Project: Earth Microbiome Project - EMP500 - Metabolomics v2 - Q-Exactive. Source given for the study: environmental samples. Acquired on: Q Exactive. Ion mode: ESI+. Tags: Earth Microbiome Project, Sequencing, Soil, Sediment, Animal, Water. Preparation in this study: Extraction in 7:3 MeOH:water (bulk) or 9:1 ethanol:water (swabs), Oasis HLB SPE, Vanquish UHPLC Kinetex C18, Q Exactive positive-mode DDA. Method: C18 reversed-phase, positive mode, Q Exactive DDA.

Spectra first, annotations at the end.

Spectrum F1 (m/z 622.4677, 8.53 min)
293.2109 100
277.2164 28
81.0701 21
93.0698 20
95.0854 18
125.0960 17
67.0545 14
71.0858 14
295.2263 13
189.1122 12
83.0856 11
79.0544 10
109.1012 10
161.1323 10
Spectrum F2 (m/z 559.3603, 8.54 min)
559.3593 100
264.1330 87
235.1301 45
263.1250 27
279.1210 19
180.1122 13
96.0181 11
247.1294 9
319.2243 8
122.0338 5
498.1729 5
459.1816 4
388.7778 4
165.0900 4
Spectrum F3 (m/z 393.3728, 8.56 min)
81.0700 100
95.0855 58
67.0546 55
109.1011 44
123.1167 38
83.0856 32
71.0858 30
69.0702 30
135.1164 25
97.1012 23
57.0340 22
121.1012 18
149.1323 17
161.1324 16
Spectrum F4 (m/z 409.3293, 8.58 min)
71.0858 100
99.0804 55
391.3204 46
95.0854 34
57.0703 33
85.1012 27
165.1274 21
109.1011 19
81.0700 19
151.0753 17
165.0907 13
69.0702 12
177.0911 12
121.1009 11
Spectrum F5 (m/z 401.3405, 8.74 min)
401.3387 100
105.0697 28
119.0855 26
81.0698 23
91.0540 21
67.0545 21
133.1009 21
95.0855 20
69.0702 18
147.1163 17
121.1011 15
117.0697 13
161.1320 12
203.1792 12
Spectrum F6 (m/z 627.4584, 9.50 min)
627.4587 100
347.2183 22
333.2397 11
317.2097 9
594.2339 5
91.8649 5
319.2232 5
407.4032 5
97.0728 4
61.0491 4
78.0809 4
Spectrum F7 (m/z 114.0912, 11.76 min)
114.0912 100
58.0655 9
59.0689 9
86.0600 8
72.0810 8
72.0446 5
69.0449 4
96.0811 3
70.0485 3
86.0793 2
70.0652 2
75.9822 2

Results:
F1 (622.4677): Ion C36H64NO7+, likely [M+NH4]+ of C36H60O7; structure open.
Fragment ions: 67.0545 = C5H7+; 71.0858 = C5H11+; 79.0544 = C6H7+; 81.0701 = C6H9+; 83.0856 = C6H11+; 93.0698 = C7H9+; 95.0854 = C7H11+; 109.1012 = C8H13+; 125.0960 = C8H13O+; 161.1323 = C12H17+; 189.1122 = C9H17O4+; 277.2164 = C18H29O2+; 293.2109 = C18H29O3+; 295.2263 = C18H31O3+
F2 (559.3603): No annotation.
F3 (393.3728): Composition C26H49O2+; not identified further.
Fragment ions: 57.0340 = C3H5O+; 67.0546 = C5H7+; 69.0702 = C5H9+; 71.0858 = C5H11+; 81.0700 = C6H9+; 83.0856 = C6H11+; 95.0855 = C7H11+; 97.1012 = C7H13+; 109.1011 = C8H13+; 123.1167 = C9H15+; 149.1323 = C11H17+; 161.1324 = C12H17+
F4 (409.3293): Composition C25H45O4+; not identified further. Estimated probability 0.98.
Fragment ions: 57.0703 = C4H9+; 69.0702 = C5H9+; 71.0858 = C5H11+; 81.0700 = C6H9+; 85.1012 = C6H13+; 95.0854 = C7H11+; 99.0804 = C6H11O+; 109.1011 = C8H13+; 151.0753 = C9H11O2+; 165.0907 = C10H13O2+; 165.1274 = C11H17O+; 177.0911 = C11H13O2+; 391.3204 = C25H43O3+
F5 (401.3405): Not annotated.
F6 (627.4584): Unknown.
F7 (114.0912): Ion C6H12NO+, likely [M+H]+ of C6H11NO; structure open.
Fragment ions: 58.0655 = C3H8N+; 70.0652 = C4H8N+; 72.0446 = C3H6NO+; 72.0810 = C4H10N+; 86.0600 = C4H8NO+; 96.0811 = C6H10N+; 114.0912 = C6H12NO+ precursor
